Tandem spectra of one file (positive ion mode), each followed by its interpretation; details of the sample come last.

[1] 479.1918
mz 107.049 abund 100 C7H7O+
mz 108.053 abund 8
mz 113.024 abund 6 C5H5O3+
mz 121.065 abund 16 C8H9O+
mz 133.065 abund 56 C9H9O+
mz 134.068 abund 6
mz 135.081 abund 10 C9H11O+
mz 141.018 abund 11 C6H5O4+
mz 145.066 abund 5 C10H9O+
mz 147.081 abund 43 C10H11O+
mz 148.085 abund 6
mz 159.082 abund 48 C11H11O+
mz 160.085 abund 7
mz 161.096 abund 5 C11H13O+
mz 173.097 abund 16 C12H13O+
mz 267.139 abund 76 C18H19O2+
mz 268.142 abund 18
mz 301.143 abund 6
Annotation: Likely formula C24H30O10 ([M+H]+, ion C24H31O10+). Estimated probability 0.96. Eluted at 3.4 min.
Structure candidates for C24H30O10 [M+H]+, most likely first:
- Enterodiol glucuronide, O=C(O)C1OC(Oc2cccc(CC(CO)C(CO)Cc3cccc(O)c3)c2)C(O)C(O)C1O: 0.11
- other: 0.89

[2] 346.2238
mz 81.070 abund 4 C6H9+
mz 85.028 abund 100 C4H5O2+
mz 86.032 abund 5
mz 93.070 abund 5 C7H9+
mz 97.101 abund 4 C7H13+
mz 111.117 abund 5 C8H15+
mz 121.102 abund 23 C9H13+
mz 139.112 abund 48 C9H15O+
mz 140.115 abund 5
mz 144.103 abund 17 C7H14NO2+
mz 149.097 abund 5 C10H13O+
mz 185.118 abund 51 C10H17O3+
mz 186.120 abund 4
mz 203.129 abund 25 C10H19O4+
mz 241.145 abund 18 C13H21O4+
mz 269.139 abund 13 C14H21O5+ loss of C3H11NO
mz 287.150 abund 8 C14H23O6+ loss of C3H9N
mz 346.223 abund 50 C17H32NO6+ (precursor)
Annotation: [M+H]+ of CAR 10:1;O2, C17H31NO6 (rule-based lipid annotation). Only the carbons, unsaturation and extra oxygens of the chain are known. Eluted at 3.5 min.

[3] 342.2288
mz 81.070 abund 12 C6H9+
mz 85.028 abund 100 C4H5O2+
mz 93.070 abund 4 C7H9+
mz 95.086 abund 13 C7H11+
mz 105.069 abund 5 C8H9+
mz 119.086 abund 5 C9H11+
mz 121.101 abund 13 C9H13+
mz 123.117 abund 24 C9H15+
mz 135.118 abund 6 C10H15+
mz 137.133 abund 6 C10H17+
mz 139.112 abund 4 C9H15O+
mz 144.103 abund 23 C7H14NO2+
mz 145.103 abund 7 C11H13+
mz 147.118 abund 15 C11H15+
mz 163.114 abund 7
mz 165.128 abund 12 C11H17O+
mz 267.160 abund 16 C15H23O4+ loss of C3H9NO
mz 342.227 abund 13 C18H32NO5+ (precursor)
Annotation: Lipid: CAR 11:2;O (C18H31NO5, [M+H]+). Eluted at 3.5 min.

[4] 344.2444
mz 81.070 abund 10 C6H9+
mz 85.029 abund 100 C4H5O2+
mz 86.031 abund 5
mz 93.069 abund 6 C7H9+
mz 95.085 abund 8 C7H11+
mz 107.085 abund 5 C8H11+
mz 109.067 abund 6
mz 121.102 abund 12 C9H13+
mz 123.118 abund 15 C9H15+
mz 135.118 abund 8 C10H15+
mz 144.103 abund 18 C7H14NO2+
mz 145.103 abund 5
mz 147.118 abund 10 C11H15+
mz 153.128 abund 5 C10H17O+
mz 163.113 abund 10 C11H15O+
mz 267.161 abund 8 C15H23O4+ loss of C3H11NO
mz 342.228 abund 15
mz 344.244 abund 41 C18H34NO5+ (precursor)
Annotation: CAR 11:1;O, C18H33NO5, [M+H]+; acylcarnitine by its class-specific fragments. Eluted at 3.5 min.

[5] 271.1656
mz 83.060 abund 5 C4H7N2+
mz 84.044 abund 43 C4H6NO+
mz 85.028 abund 10 C4H5O2+
mz 97.101 abund 5 C7H13+
mz 101.071 abund 4 C4H9N2O+
mz 120.068 abund 5
mz 125.048 abund 5
mz 125.096 abund 10 C8H13O+
mz 129.065 abund 8 C5H9N2O2+
mz 130.050 abund 100 C5H8NO3+
mz 131.053 abund 5
mz 139.063 abund 4
mz 147.077 abund 14 C5H11N2O3+
mz 211.125 abund 4
Annotation: Likely formula C13H22N2O4 ([M+H]+, ion C13H23N2O4+). Class: Carboxylic acids and derivatives. Estimated probability 0.93. Eluted at 3.5 min.

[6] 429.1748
mz 253.142 abund 100 C12H22NaO4+
mz 254.146 abund 14
mz 429.174 abund 10 C18H30NaO10+ (precursor)
Annotation: Composition C18H30NaO10+; not identified further. Estimated probability 0.98. Eluted at 3.6 min.

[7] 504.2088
mz 123.044 abund 4 C7H7O2+
mz 153.056 abund 7 C8H9O3+
mz 197.082 abund 100 C10H13O4+
mz 198.085 abund 13
mz 293.140 abund 13 C16H21O5+
mz 333.131 abund 4
Annotation: Likely formula C22H30O12 ([M+NH4]+, ion C22H34NO12+). Estimated probability 0.97. Eluted at 3.6 min.

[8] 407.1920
mz 81.070 abund 5 C6H9+
mz 93.070 abund 11 C7H9+
mz 99.080 abund 8 C6H11O+
mz 107.086 abund 13 C8H11+
mz 111.044 abund 7 C6H7O2+
mz 121.101 abund 7 C9H13+
mz 135.117 abund 12 C10H15+
mz 141.019 abund 14 C6H5O4+
mz 149.133 abund 100 C11H17+
mz 150.136 abund 11
mz 159.117 abund 6 C12H15+
mz 167.144 abund 21 C11H19O+
mz 177.128 abund 15 C12H17O+
mz 195.139 abund 26 C12H19O2+
mz 213.150 abund 4 C12H21O3+
Annotation: Likely formula C18H30O10 ([M+H]+, ion C18H31O10+). Estimated probability 0.96. Eluted at 3.6 min.

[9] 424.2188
mz 93.070 abund 11 C7H9+
mz 99.081 abund 10 C6H11O+
mz 107.086 abund 14 C8H11+
mz 111.044 abund 8 C6H7O2+
mz 121.101 abund 9 C9H13+
mz 135.117 abund 13 C10H15+
mz 139.075 abund 5 C8H11O2+
mz 141.019 abund 18 C6H5O4+
mz 149.133 abund 100 C11H17+
mz 150.137 abund 12
mz 159.118 abund 10 C12H15+
mz 167.144 abund 25 C11H19O+
mz 177.128 abund 17 C12H17O+
mz 195.139 abund 26 C12H19O2+
mz 196.143 abund 5
mz 213.148 abund 6 C12H21O3+
mz 249.112 abund 6
mz 253.142 abund 6
Annotation: Likely formula C18H30O10 ([M+NH4]+, ion C18H34NO10+). Estimated probability 0.97. Eluted at 3.7 min.

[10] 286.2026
mz 85.028 abund 100 C4H5O2+
mz 86.032 abund 5
mz 144.103 abund 11 C7H14NO2+
mz 227.128 abund 9 C12H19O4+ loss of C3H9N
mz 286.202 abund 12 C15H28NO4+ (precursor)
Annotation: [M+H]+ of CAR 8:1, C15H27NO4 (rule-based lipid annotation). Eluted at 3.7 min.

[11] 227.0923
mz 79.054 abund 38 C6H7+
mz 81.070 abund 100 C6H9+
mz 83.049 abund 11 C5H7O+
mz 85.026 abund 16
mz 91.054 abund 34 C7H7+
mz 93.071 abund 16 C7H9+
mz 107.048 abund 16
mz 117.069 abund 15 C9H9+
mz 119.086 abund 13 C9H11+
mz 121.065 abund 59 C8H9O+
mz 121.102 abund 30 C9H13+
mz 131.085 abund 22 C10H11+ loss of CH4O5
mz 145.101 abund 34
mz 149.096 abund 42 C10H13O+ loss of CH2O4
mz 163.110 abund 15
mz 167.071 abund 34 C9H11O3+ loss of C2H4O2
mz 167.106 abund 14
mz 169.121 abund 11
Annotation: Composition C11H15O5+; not identified further. Estimated probability 0.91. Eluted at 3.7 min.
Structure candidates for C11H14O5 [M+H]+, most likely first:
- Papyracillic acid A, C=C1C(C)C(C)(O)OC12OC(=O)C=C2OC: 0.07
- CC(=O)OCC1=C(C)C(=O)OC(C(C)=O)C1: 0.03
- CC(=O)OC1COC2OCC3=CC(O)C1C32: 0.03
- other: 0.87

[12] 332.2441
mz 81.069 abund 8
mz 85.029 abund 100 C4H5O2+
mz 93.071 abund 9 C7H9+
mz 105.038 abund 9
mz 107.087 abund 14
mz 111.080 abund 8
mz 130.066 abund 31 C9H8N+
mz 133.101 abund 13 C10H13+
mz 135.118 abund 17 C10H15+
mz 144.083 abund 10
mz 144.102 abund 18 C7H14NO2+
mz 145.104 abund 9
mz 149.061 abund 37 C9H9O2+
mz 153.128 abund 26 C10H17O+
mz 161.135 abund 10
mz 255.161 abund 13
mz 330.230 abund 13
mz 332.244 abund 37 C17H34NO5+ (precursor)
Annotation: Level 3: CAR 10:0;O | C17H33NO5 | [M+H]+. Eluted at 3.8 min.

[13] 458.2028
mz 141.019 abund 8 C6H5O4+
mz 151.076 abund 100 C9H11O2+
mz 152.080 abund 10
mz 247.134 abund 19 C15H19O3+
mz 265.145 abund 4 C15H21O4+
Annotation: Likely formula C21H28O10 ([M+NH4]+, ion C21H32NO10+). Estimated probability 1.00. Eluted at 3.8 min.
Structure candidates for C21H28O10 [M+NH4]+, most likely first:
- gamma-CEHC glucuronide, Cc1c(OC2OC(C(=O)O)C(O)C(O)C2O)cc2c(c1C)OC(C)(CCC(=O)O)CC2: 0.45
- other: 0.55

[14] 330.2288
mz 67.054 abund 8 C5H7+
mz 85.028 abund 8 C4H5O2+
mz 109.101 abund 100 C8H13+
mz 110.105 abund 8
mz 127.112 abund 23 C8H15O+
mz 144.103 abund 8 C7H14NO2+
mz 271.154 abund 5 C14H23O5+ loss of C3H9N
mz 330.228 abund 30 C17H32NO5+ (precursor)
Annotation: Composition C17H32NO5+; not identified further. Estimated probability 1.00. Eluted at 3.8 min.

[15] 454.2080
mz 86.096 abund 19 C5H12N+
mz 141.019 abund 5 C6H5O4+
mz 149.061 abund 5 C9H9O2+
mz 168.139 abund 5 C10H18NO+
mz 193.087 abund 5 C11H13O3+
mz 276.160 abund 4 C16H22NO3+
mz 278.176 abund 100 C16H24NO3+
mz 279.179 abund 20
Annotation: Likely formula C22H31NO9 ([M+H]+, ion C22H32NO9+). Class: Organooxygen compounds. Estimated probability 0.99. Eluted at 3.9 min.
Structure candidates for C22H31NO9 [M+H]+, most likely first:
- O=C(O)C1OC(Oc2cc(CCCCC(=O)N3CCCCC3)ccc2O)C(O)C(O)C1O (in silico): 0.12
- O=C(O)C1OC(Oc2ccc(CCCCC(=O)N3CCCCC3)cc2O)C(O)C(O)C1O (in silico): 0.10
- other: 0.78

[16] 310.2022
mz 79.054 abund 5 C6H7+
mz 81.070 abund 9 C6H9+
mz 85.028 abund 100 C4H5O2+
mz 86.032 abund 4
mz 93.070 abund 4 C7H9+
mz 105.070 abund 6 C8H9+
mz 121.102 abund 4 C9H13+
mz 123.044 abund 5 C7H7O2+
mz 144.102 abund 10 C7H14NO2+
mz 147.081 abund 22 C10H11O+
mz 157.050 abund 9 C7H9O4+
mz 165.092 abund 10 C10H13O2+
mz 249.112 abund 5
mz 251.129 abund 4 C14H19O4+ loss of C3H9N
mz 310.202 abund 10 C17H28NO4+ (precursor)
Annotation: acylcarnitine; CAR 10:3; C17H27NO4; [M+H]+. Eluted at 4.0 min.

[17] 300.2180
mz 69.070 abund 5 C5H9+
mz 85.028 abund 100 C4H5O2+
mz 86.032 abund 4
mz 111.117 abund 7 C8H15+
mz 139.112 abund 13 C9H15O+
mz 144.102 abund 12 C7H14NO2+
mz 241.144 abund 10 C13H21O4+ loss of C3H9N
mz 300.217 abund 11 C16H30NO4+ (precursor)
Annotation: acylcarnitine; CAR 9:1; C16H29NO4; [M+H]+. Eluted at 4.0 min.

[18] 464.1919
mz 137.060 abund 15 C8H9O2+
mz 203.071 abund 84 C12H11O3+
mz 204.074 abund 12
mz 288.160 abund 100 C17H22NO3+
mz 289.164 abund 20
Annotation: Likely formula C23H29NO9 ([M+H]+, ion C23H30NO9+). Estimated probability 0.97. Eluted at 4.0 min.
Structure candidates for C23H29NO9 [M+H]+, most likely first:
- COc1cc(C=CC=CC(=O)N2CCCCC2)ccc1OC1OC(C(=O)O)C(O)C(O)C1O (in silico): 0.21
- COc1ccc(C=CC=CC(=O)N2CCCCC2)cc1OC1OC(C(=O)O)C(O)C(O)C1O (in silico): 0.03
- other: 0.76

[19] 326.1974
mz 85.028 abund 52 C4H5O2+
mz 144.102 abund 7 C7H14NO2+
mz 165.092 abund 85 C10H13O2+
mz 166.095 abund 10
mz 183.102 abund 100 C10H15O3+
mz 184.106 abund 9
mz 267.124 abund 14 C14H19O5+ loss of C3H9N
mz 326.198 abund 10 C17H28NO5+ (precursor)
Annotation: [M+H]+ of CAR 10:3;O, C17H27NO5 (rule-based lipid annotation). Eluted at 4.3 min.

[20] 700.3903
mz 126.055 abund 17 C6H8NO2+
mz 135.117 abund 8 C10H15+
mz 138.055 abund 65 C7H8NO2+
mz 139.058 abund 5
mz 144.066 abund 17 C6H10NO3+
mz 149.133 abund 4 C11H17+
mz 168.066 abund 44 C8H10NO3+
mz 169.069 abund 4
mz 186.077 abund 50 C8H12NO4+
mz 187.080 abund 5
mz 189.165 abund 4 C14H21+
mz 204.088 abund 100 C8H14NO5+
mz 205.091 abund 10
mz 222.098 abund 8 C8H16NO6+
mz 285.259 abund 34 C21H33+
mz 286.262 abund 8
Annotation: Composition C35H58NO13+; not identified further. Estimated probability 0.92. Eluted at 4.3 min.

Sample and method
Source: Homo sapiens
Instrument: maXis
Run details: method: C18 RP-UHPLC, positive, Bruker maXis Impact; material: urine; clinical group: pregnant; treatment: after probiotic supplement
Title: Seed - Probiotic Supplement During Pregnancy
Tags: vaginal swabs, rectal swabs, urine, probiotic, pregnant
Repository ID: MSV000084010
